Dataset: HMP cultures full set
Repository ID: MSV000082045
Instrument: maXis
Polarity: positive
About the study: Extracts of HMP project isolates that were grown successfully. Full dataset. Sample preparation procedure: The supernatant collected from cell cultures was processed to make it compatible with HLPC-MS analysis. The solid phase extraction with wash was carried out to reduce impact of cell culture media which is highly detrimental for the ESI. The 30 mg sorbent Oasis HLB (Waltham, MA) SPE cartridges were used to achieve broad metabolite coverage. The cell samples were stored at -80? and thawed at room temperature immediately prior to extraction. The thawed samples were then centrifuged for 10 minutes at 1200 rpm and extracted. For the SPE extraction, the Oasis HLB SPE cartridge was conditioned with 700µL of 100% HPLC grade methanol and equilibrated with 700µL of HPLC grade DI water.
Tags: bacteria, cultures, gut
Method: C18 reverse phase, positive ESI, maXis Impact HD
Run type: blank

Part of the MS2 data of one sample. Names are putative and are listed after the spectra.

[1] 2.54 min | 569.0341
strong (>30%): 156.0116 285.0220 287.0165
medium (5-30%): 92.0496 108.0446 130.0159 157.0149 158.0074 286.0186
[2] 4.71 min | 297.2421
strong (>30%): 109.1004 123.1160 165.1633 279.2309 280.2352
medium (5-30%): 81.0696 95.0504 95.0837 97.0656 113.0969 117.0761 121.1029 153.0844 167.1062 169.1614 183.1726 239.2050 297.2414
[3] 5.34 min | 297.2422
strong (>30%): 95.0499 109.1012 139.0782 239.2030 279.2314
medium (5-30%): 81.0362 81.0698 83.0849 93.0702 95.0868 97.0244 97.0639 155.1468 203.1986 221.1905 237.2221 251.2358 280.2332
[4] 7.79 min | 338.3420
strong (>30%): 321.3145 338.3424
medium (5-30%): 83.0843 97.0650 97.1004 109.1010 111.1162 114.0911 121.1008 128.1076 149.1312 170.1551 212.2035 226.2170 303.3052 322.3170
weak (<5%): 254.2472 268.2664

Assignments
1 (569.0341): Composition C20H19Cl2N8O4S2+; not identified further.
Peaks: 92.0496 = C6H6N+ | 108.0446 = C6H6NO+ | 130.0159 = C4H5ClN3+ | 156.0116 = C6H6NO2S+
2 (297.2421): Composition C18H33O3+; not identified further.
Peaks: 81.0696 = C6H9+ | 97.0656 = C6H9O+ | 109.1004 = C8H13+ (C10H20O3 lost) | 113.0969 = C7H13O+ (C11H20O2 lost) | 123.1160 = C9H15+ (C9H18O3 lost) | 165.1633 = C12H21+ (C6H12O3 lost) | 167.1062 = C10H15O2+ (C8H18O lost) | 183.1726 = C12H23O+ (C6H10O2 lost) | 279.2309 = C18H31O2+ (H2O lost) | 297.2414 = C18H33O3+ precursor
3 (297.2422): Composition C18H33O3+; not identified further.
Peaks: 81.0698 = C6H9+ | 83.0849 = C6H11+ | 93.0702 = C7H9+ | 95.0499 = C6H7O+ | 97.0639 = C6H9O+ | 109.1012 = C8H13+ (C10H20O3 lost) | 203.1986 = C12H27O2+ (C6H6O lost) | 221.1905 = C15H25O+ (C3H8O2 lost) | 237.2221 = C16H29O+ (C2H4O2 lost) | 251.2358 = C17H31O+ (CH2O2 lost) | 279.2314 = C18H31O2+ (H2O lost)
4 (338.3420): Lipid FA 22:1 amide (C22H43NO, [M+H]+), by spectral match.
Peaks: 83.0843 = C6H11+ | 97.0650 = C6H9O+ | 97.1004 = C7H13+ | 109.1010 = C8H13+ | 111.1162 = C8H15+ | 114.0911 = C6H12NO+ | 121.1008 = C9H13+ | 128.1076 = C7H14NO+ | 149.1312 = C11H17+ (C11H27NO lost) | 226.2170 = C14H28NO+ (C8H16 lost) | 254.2472 = C16H32NO+ (C6H12 lost) | 303.3052 = C22H39+ (H2O + NH3 lost) | 321.3145 = C22H41O+ (NH3 lost) | 338.3424 = C22H44NO+ precursor
